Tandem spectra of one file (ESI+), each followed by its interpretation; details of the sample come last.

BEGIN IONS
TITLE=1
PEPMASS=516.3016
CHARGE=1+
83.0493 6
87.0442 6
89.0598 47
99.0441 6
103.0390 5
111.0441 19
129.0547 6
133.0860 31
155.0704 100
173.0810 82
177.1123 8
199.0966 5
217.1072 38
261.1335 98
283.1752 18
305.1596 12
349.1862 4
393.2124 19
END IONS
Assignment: Ion C22H46NO12+, likely [M+NH4]+ of C22H42O12; structure open. Confidence 0.95. It comes off at 5.2 min.
Fragment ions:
- m/z 283.1752 C12H27O7+
- m/z 261.1335 C12H21O6+
- m/z 217.1072 C10H17O5+
- m/z 199.0966 C10H15O4+
- m/z 177.1123 C8H17O4+
- m/z 173.0810 C8H13O4+
- m/z 155.0704 C8H11O3+
- m/z 133.0860 C6H13O3+
- m/z 129.0547 C6H9O3+
- m/z 111.0441 C6H7O2+
- m/z 103.0390 C4H7O3+
- m/z 99.0441 C5H7O2+
- m/z 89.0598 C4H9O2+
- m/z 87.0442 C4H7O2+
- m/z 83.0493 C5H7O+
Possible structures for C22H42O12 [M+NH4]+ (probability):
- O=C(O)CCCCC(=O)OCCOCCOCCOCCOCCOCCOCCOCCO (0.30)
- something else (0.70)

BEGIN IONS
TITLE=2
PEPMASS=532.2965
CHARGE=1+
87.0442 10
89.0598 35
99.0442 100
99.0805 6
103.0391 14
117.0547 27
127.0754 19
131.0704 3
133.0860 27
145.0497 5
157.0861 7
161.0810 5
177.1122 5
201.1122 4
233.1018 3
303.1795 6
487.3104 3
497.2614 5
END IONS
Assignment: Ion C22H46NO13+, likely [M+NH4]+ of C22H42O13; structure open. Likely class: Carboxylic acids and derivatives. Confidence 0.92. It comes off at 5.2 min.
Fragment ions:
- m/z 497.2614 C22H41O12+ loss of H2O + NH3
- m/z 201.1122 C10H17O4+
- m/z 177.1122 C8H17O4+
- m/z 161.0810 C7H13O4+
- m/z 157.0861 C8H13O3+
- m/z 145.0497 C6H9O4+
- m/z 133.0860 C6H13O3+
- m/z 127.0754 C7H11O2+
- m/z 117.0547 C5H9O3+
- m/z 103.0391 C4H7O3+
- m/z 99.0805 C6H11O+
- m/z 99.0442 C5H7O2+
- m/z 89.0598 C4H9O2+
- m/z 87.0442 C4H7O2+
Possible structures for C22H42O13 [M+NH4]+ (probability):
- O=C(O)CCOCCOCCOCCOCCOCCOCCOCCOCCOCCC(=O)O (0.38)
- something else (0.62)

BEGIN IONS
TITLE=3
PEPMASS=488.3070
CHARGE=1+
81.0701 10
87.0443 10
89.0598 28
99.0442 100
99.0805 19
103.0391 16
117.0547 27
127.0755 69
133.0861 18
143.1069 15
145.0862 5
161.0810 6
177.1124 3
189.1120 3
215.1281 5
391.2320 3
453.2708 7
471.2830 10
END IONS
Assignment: Ion C21H46NO11+, likely [M+NH4]+ of C21H42O11; structure open. Confidence 0.92. It comes off at 5.2 min.
Fragment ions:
- m/z 453.2708 C21H41O10+ loss of H2O + NH3
- m/z 215.1281 C11H19O4+
- m/z 161.0810 C7H13O4+
- m/z 145.0862 C7H13O3+
- m/z 143.1069 C8H15O2+
- m/z 133.0861 C6H13O3+
- m/z 127.0755 C7H11O2+
- m/z 117.0547 C5H9O3+
- m/z 103.0391 C4H7O3+
- m/z 99.0805 C6H11O+
- m/z 99.0442 C5H7O2+
- m/z 89.0598 C4H9O2+
- m/z 87.0443 C4H7O2+
- m/z 81.0701 C6H9+

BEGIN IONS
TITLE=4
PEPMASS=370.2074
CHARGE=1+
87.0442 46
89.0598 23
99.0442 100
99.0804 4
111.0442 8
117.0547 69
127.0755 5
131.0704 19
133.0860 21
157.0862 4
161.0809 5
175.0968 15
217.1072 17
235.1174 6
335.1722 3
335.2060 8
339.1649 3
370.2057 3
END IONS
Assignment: Ion C15H32NO9+, likely [M+NH4]+ of C15H28O9; structure open. Likely class: Carboxylic acids and derivatives. Confidence 0.91. It comes off at 5.3 min.
Fragment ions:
- m/z 370.2057 C15H32NO9+ precursor
- m/z 235.1174 C10H19O6+
- m/z 175.0968 C8H15O4+
- m/z 161.0809 C7H13O4+
- m/z 157.0862 C8H13O3+
- m/z 133.0860 C6H13O3+
- m/z 131.0704 C6H11O3+
- m/z 127.0755 C7H11O2+
- m/z 117.0547 C5H9O3+
- m/z 111.0442 C6H7O2+
- m/z 99.0804 C6H11O+
- m/z 99.0442 C5H7O2+
- m/z 89.0598 C4H9O2+
- m/z 87.0442 C4H7O2+
Possible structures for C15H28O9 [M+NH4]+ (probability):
- COC(=O)CCOCCOCCOCCOCCOCCC(=O)O (0.36)
- COC(=O)CCOCCOCCOCCOCCOCC(=O)OC (0.16)
- something else (0.48)

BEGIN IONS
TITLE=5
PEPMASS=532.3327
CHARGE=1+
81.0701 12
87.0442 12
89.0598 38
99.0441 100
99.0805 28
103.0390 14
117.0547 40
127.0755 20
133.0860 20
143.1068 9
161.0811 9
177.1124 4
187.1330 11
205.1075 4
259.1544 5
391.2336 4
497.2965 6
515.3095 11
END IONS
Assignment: Ion C23H50NO12+, likely [M+NH4]+ of C23H46O12; structure open. Confidence 0.99. It comes off at 5.4 min.
Fragment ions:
- m/z 497.2965 C23H45O11+ loss of H2O + NH3
- m/z 259.1544 C13H23O5+
- m/z 205.1075 C9H17O5+
- m/z 187.1330 C10H19O3+
- m/z 161.0811 C7H13O4+
- m/z 143.1068 C8H15O2+
- m/z 133.0860 C6H13O3+
- m/z 127.0755 C7H11O2+
- m/z 117.0547 C5H9O3+
- m/z 103.0390 C4H7O3+
- m/z 99.0805 C6H11O+
- m/z 99.0441 C5H7O2+
- m/z 89.0598 C4H9O2+
- m/z 87.0442 C4H7O2+
- m/z 81.0701 C6H9+

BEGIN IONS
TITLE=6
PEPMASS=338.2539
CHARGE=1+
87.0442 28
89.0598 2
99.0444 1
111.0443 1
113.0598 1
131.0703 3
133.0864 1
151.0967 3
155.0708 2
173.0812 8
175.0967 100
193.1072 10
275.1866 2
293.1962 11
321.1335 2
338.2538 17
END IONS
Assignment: The ion is C16H36NO6+. Confidence 0.99. It comes off at 5.4 min.
Fragment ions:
- m/z 338.2538 C16H36NO6+ precursor
- m/z 293.1962 C14H29O6+ loss of C2H7N
- m/z 193.1072 C8H17O5+
- m/z 175.0967 C8H15O4+
- m/z 173.0812 C8H13O4+
- m/z 87.0442 C4H7O2+

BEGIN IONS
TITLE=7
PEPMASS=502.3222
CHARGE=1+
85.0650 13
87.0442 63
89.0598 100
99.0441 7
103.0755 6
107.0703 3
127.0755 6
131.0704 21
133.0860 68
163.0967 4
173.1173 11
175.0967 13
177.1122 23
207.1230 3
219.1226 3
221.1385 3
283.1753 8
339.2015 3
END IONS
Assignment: The ion is C22H48NO11+. Confidence 1.00. It comes off at 5.4 min.
Fragment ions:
- m/z 283.1753 C12H27O7+
- m/z 177.1122 C8H17O4+
- m/z 175.0967 C8H15O4+
- m/z 173.1173 C9H17O3+
- m/z 133.0860 C6H13O3+
- m/z 131.0704 C6H11O3+
- m/z 127.0755 C7H11O2+
- m/z 103.0755 C5H11O2+
- m/z 99.0441 C5H7O2+
- m/z 89.0598 C4H9O2+
- m/z 87.0442 C4H7O2+
- m/z 85.0650 C5H9O+
Possible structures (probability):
- NCCOCCOCCOCCOCCOCCOCCOCCOCCOCCOCCO as [M+H]+ (0.14)
- C=COCCOCCOCCOCCOCCOCCOCCOCCOCCOCCO as [M+NH4]+ (0.14)
- 1,4,7,10,13,16,19,22,25,28,31-undecaoxacyclotritriacontane, C1COCCOCCOCCOCCOCCOCCOCCOCCOCCOCCO1 as [M+NH4]+ (0.06)
- CC(C)(C)OC(=O)COCCOCCOCCOCCOCCOCCOCCOCCO as [M+NH4]+ (0.03)
- something else (0.63)

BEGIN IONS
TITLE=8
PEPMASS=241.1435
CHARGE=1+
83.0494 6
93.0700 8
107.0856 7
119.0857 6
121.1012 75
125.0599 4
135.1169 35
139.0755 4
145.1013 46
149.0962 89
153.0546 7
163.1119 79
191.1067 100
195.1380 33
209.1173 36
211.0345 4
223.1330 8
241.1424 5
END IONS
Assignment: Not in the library, but it fragments like 6-Acetoxy-piliformic-acid (CC(=O)OCCCCCC=C(C(=O)O)C(C)C(=O)O) offset by -31.9898 = -O2. That gives C13H20O4 ([M+H]+). Treat the relationship as a lead only. It comes off at 5.6 min.
Fragment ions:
- m/z 241.1424 C13H21O4+ precursor
- m/z 223.1330 C13H19O3+ loss of H2O
- m/z 209.1173 C12H17O3+ loss of CH4O
- m/z 195.1380 C12H19O2+ loss of CH2O2
- m/z 163.1119 C11H15O+ loss of C2H6O3
- m/z 149.0962 C10H13O+ loss of C3H8O3
- m/z 145.1013 C11H13+ loss of C2H8O4
- m/z 135.1169 C10H15+
- m/z 125.0599 C7H9O2+
- m/z 121.1012 C9H13+
- m/z 93.0700 C7H9+

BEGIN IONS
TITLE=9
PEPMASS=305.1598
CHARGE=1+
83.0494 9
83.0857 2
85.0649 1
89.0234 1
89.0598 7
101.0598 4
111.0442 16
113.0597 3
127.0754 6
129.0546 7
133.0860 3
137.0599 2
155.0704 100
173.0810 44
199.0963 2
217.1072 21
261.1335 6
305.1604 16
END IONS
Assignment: The ion is C14H25O7+. Confidence 0.94. It comes off at 5.6 min.
Fragment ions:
- m/z 305.1604 C14H25O7+ precursor
- m/z 261.1335 C12H21O6+ loss of C2H4O
- m/z 217.1072 C10H17O5+ loss of C4H8O2
- m/z 173.0810 C8H13O4+
- m/z 155.0704 C8H11O3+
- m/z 129.0546 C6H9O3+
- m/z 127.0754 C7H11O2+
- m/z 111.0442 C6H7O2+
- m/z 89.0598 C4H9O2+
- m/z 83.0494 C5H7O+

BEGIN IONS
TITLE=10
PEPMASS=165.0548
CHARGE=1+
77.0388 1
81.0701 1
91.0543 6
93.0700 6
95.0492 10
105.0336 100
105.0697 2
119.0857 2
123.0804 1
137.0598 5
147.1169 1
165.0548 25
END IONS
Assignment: The ion is C9H9O3+. Confidence 1.00. It comes off at 5.6 min.
Fragment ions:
- m/z 165.0548 C9H9O3+ precursor
- m/z 137.0598 C8H9O2+ loss of CO
- m/z 105.0336 C7H5O+ loss of C2H4O2
- m/z 95.0492 C6H7O+ loss of C3H2O2
- m/z 93.0700 C7H9+ loss of C2O3
- m/z 91.0543 C7H7+ loss of C2H2O3

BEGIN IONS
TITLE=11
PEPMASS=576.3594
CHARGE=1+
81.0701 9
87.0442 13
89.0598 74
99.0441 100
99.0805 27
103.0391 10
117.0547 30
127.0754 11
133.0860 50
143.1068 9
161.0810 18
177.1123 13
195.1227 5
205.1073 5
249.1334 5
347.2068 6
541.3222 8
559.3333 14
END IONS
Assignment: Ion C25H54NO13+, likely [M+NH4]+ of C25H50O13; structure open. Confidence 0.99. It comes off at 5.6 min.
Fragment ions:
- m/z 559.3333 C25H51O13+ loss of NH3
- m/z 541.3222 C25H49O12+ loss of H2O + NH3
- m/z 249.1334 C11H21O6+
- m/z 205.1073 C9H17O5+
- m/z 195.1227 C8H19O5+
- m/z 177.1123 C8H17O4+
- m/z 161.0810 C7H13O4+
- m/z 143.1068 C8H15O2+
- m/z 133.0860 C6H13O3+
- m/z 127.0754 C7H11O2+
- m/z 117.0547 C5H9O3+
- m/z 103.0391 C4H7O3+
- m/z 99.0805 C6H11O+
- m/z 99.0441 C5H7O2+
- m/z 89.0598 C4H9O2+
- m/z 87.0442 C4H7O2+
- m/z 81.0701 C6H9+

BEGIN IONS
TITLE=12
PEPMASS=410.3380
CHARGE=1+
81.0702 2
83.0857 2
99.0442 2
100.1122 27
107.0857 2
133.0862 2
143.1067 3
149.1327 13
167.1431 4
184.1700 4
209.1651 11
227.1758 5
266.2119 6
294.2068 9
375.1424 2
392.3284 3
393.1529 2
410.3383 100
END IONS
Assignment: Ion formula probably C23H44N3O3+. Confidence 0.75. It comes off at 5.6 min.
Fragment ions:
- m/z 410.3383 C23H44N3O3+ precursor
- m/z 392.3284 C23H42N3O2+ loss of H2O
- m/z 294.2068 C17H28NO3+
- m/z 266.2119 C16H28NO2+
- m/z 227.1758 C12H23N2O2+
- m/z 209.1651 C12H21N2O+
- m/z 184.1700 C11H22NO+
- m/z 167.1431 C11H19O+
- m/z 149.1327 C11H17+
- m/z 143.1067 C8H15O2+
- m/z 107.0857 C8H11+
- m/z 100.1122 C6H14N+
- m/z 99.0442 C5H7O2+
- m/z 83.0857 C6H11+
- m/z 81.0702 C6H9+

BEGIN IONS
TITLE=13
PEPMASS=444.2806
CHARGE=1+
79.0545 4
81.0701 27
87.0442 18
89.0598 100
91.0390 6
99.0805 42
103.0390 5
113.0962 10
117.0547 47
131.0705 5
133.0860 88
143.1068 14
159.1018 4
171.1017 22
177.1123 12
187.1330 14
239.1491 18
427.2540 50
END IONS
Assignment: Ion C19H42NO10+, likely [M+NH4]+ of C19H38O10; structure open. Confidence 0.97. It comes off at 5.7 min.
Fragment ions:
- m/z 427.2540 C19H39O10+ loss of NH3
- m/z 239.1491 C10H23O6+
- m/z 187.1330 C10H19O3+
- m/z 177.1123 C8H17O4+
- m/z 171.1017 C9H15O3+
- m/z 159.1018 C8H15O3+
- m/z 143.1068 C8H15O2+
- m/z 133.0860 C6H13O3+
- m/z 131.0705 C6H11O3+
- m/z 117.0547 C5H9O3+
- m/z 113.0962 C7H13O+
- m/z 103.0390 C4H7O3+
- m/z 99.0805 C6H11O+
- m/z 91.0390 C3H7O3+
- m/z 89.0598 C4H9O2+
- m/z 87.0442 C4H7O2+
- m/z 81.0701 C6H9+
- m/z 79.0545 C6H7+

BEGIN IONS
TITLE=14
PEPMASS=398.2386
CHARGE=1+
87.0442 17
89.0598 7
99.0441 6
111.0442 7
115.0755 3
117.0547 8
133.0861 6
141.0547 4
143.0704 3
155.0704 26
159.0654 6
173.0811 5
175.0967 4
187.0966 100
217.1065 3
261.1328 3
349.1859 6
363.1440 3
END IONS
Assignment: Ion C17H36NO9+, likely [M+NH4]+ of C17H32O9; structure open. Confidence 0.91. It comes off at 5.8 min.
Fragment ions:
- m/z 349.1859 C16H29O8+ loss of CH7NO
- m/z 187.0966 C9H15O4+
- m/z 175.0967 C8H15O4+
- m/z 173.0811 C8H13O4+
- m/z 159.0654 C7H11O4+
- m/z 155.0704 C8H11O3+
- m/z 133.0861 C6H13O3+
- m/z 117.0547 C5H9O3+
- m/z 111.0442 C6H7O2+
- m/z 99.0441 C5H7O2+
- m/z 89.0598 C4H9O2+
- m/z 87.0442 C4H7O2+

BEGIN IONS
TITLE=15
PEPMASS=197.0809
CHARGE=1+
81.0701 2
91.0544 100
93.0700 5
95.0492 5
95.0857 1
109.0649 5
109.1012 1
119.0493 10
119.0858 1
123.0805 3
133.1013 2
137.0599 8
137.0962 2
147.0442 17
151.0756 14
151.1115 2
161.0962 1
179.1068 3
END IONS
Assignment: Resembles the [M+H]+ spectrum of 4-Hydroxyphenyllactic acid (CC(O)(C(=O)O)c1ccc(O)cc1, m/z 183.0652); the precursor differs by +CH2. So [M+H]+ of C10H12O4. The scaffold is a hypothesis. It comes off at 5.8 min.
Fragment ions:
- m/z 151.0756 C9H11O2+ loss of CH2O2
- m/z 147.0442 C9H7O2+ loss of CH6O2
- m/z 137.0599 C8H9O2+ loss of C2H4O2
- m/z 119.0493 C8H7O+ loss of C2H6O3
- m/z 109.0649 C7H9O+ loss of C3H4O3
- m/z 95.0857 C7H11+
- m/z 95.0492 C6H7O+
- m/z 91.0544 C7H7+
- m/z 81.0701 C6H9+

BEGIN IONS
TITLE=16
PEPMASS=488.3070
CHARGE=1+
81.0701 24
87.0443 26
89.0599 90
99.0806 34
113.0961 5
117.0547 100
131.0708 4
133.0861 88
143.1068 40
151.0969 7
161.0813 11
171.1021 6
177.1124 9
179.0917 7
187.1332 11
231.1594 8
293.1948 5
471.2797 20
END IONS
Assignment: Ion C21H46NO11+, likely [M+NH4]+ of C21H42O11; structure open. Confidence 0.98. It comes off at 5.9 min.
Fragment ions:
- m/z 471.2797 C21H43O11+ loss of NH3
- m/z 231.1594 C12H23O4+
- m/z 187.1332 C10H19O3+
- m/z 179.0917 C7H15O5+
- m/z 177.1124 C8H17O4+
- m/z 171.1021 C9H15O3+
- m/z 161.0813 C7H13O4+
- m/z 151.0969 C6H15O4+
- m/z 143.1068 C8H15O2+
- m/z 133.0861 C6H13O3+
- m/z 131.0708 C6H11O3+
- m/z 117.0547 C5H9O3+
- m/z 113.0961 C7H13O+
- m/z 99.0806 C6H11O+
- m/z 89.0599 C4H9O2+
- m/z 87.0443 C4H7O2+
- m/z 81.0701 C6H9+

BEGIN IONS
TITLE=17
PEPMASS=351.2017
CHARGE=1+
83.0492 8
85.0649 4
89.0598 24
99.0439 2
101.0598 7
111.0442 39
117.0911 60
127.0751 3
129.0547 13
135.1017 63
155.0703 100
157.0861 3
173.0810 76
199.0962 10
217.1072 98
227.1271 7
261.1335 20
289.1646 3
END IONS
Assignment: Ion C16H31O8+, likely [M+H]+ of C16H30O8; structure open. Likely class: Fatty Acyls. Confidence 0.99. It comes off at 5.9 min.
Fragment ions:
- m/z 261.1335 C12H21O6+ loss of C4H10O2
- m/z 217.1072 C10H17O5+
- m/z 173.0810 C8H13O4+
- m/z 155.0703 C8H11O3+
- m/z 135.1017 C6H15O3+
- m/z 129.0547 C6H9O3+
- m/z 117.0911 C6H13O2+
- m/z 111.0442 C6H7O2+
- m/z 101.0598 C5H9O2+
- m/z 89.0598 C4H9O2+
- m/z 83.0492 C5H7O+

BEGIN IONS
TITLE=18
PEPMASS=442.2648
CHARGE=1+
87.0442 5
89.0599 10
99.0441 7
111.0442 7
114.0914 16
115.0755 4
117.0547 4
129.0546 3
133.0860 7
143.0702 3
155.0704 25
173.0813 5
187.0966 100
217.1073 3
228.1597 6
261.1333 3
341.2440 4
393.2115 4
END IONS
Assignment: Ion C19H40NO10+, likely [M+NH4]+ of C19H36O10; structure open. Confidence 0.97. It comes off at 5.9 min.
Fragment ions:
- m/z 228.1597 C12H22NO3+
- m/z 187.0966 C9H15O4+
- m/z 173.0813 C8H13O4+
- m/z 155.0704 C8H11O3+
- m/z 133.0860 C6H13O3+
- m/z 111.0442 C6H7O2+
- m/z 99.0441 C5H7O2+
- m/z 89.0599 C4H9O2+
- m/z 87.0442 C4H7O2+

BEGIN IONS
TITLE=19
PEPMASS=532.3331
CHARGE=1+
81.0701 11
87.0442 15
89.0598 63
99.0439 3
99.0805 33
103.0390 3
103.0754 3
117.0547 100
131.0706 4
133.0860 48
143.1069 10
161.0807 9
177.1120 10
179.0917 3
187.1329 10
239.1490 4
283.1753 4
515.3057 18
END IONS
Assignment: Ion C23H50NO12+, likely [M+NH4]+ of C23H46O12; structure open. Confidence 0.99. It comes off at 6.0 min.
Fragment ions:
- m/z 515.3057 C23H47O12+ loss of NH3
- m/z 239.1490 C10H23O6+
- m/z 187.1329 C10H19O3+
- m/z 177.1120 C8H17O4+
- m/z 161.0807 C7H13O4+
- m/z 143.1069 C8H15O2+
- m/z 133.0860 C6H13O3+
- m/z 117.0547 C5H9O3+
- m/z 99.0805 C6H11O+
- m/z 89.0598 C4H9O2+
- m/z 87.0442 C4H7O2+
- m/z 81.0701 C6H9+

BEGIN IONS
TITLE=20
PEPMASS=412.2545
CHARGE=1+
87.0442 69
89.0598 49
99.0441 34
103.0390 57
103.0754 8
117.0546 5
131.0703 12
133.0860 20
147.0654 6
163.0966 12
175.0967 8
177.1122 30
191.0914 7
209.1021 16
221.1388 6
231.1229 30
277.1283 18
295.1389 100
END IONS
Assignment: Ion C18H38NO9+, likely [M+NH4]+ of C18H34O9; structure open. Likely class: Carboxylic acids and derivatives. Confidence 0.98. It comes off at 6.0 min.
Fragment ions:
- m/z 295.1389 C12H23O8+
- m/z 221.1388 C10H21O5+
- m/z 209.1021 C8H17O6+
- m/z 191.0914 C8H15O5+
- m/z 177.1122 C8H17O4+
- m/z 175.0967 C8H15O4+
- m/z 163.0966 C7H15O4+
- m/z 147.0654 C6H11O4+
- m/z 133.0860 C6H13O3+
- m/z 131.0703 C6H11O3+
- m/z 117.0546 C5H9O3+
- m/z 103.0754 C5H11O2+
- m/z 103.0390 C4H7O3+
- m/z 99.0441 C5H7O2+
- m/z 89.0598 C4H9O2+
- m/z 87.0442 C4H7O2+

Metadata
Source given for the study: environmental samples
MS platform: Q Exactive
Material: reef water dissolved organic matter
Setting: coral reef
Project: Moorea2021 Diel PearlJam Recharge
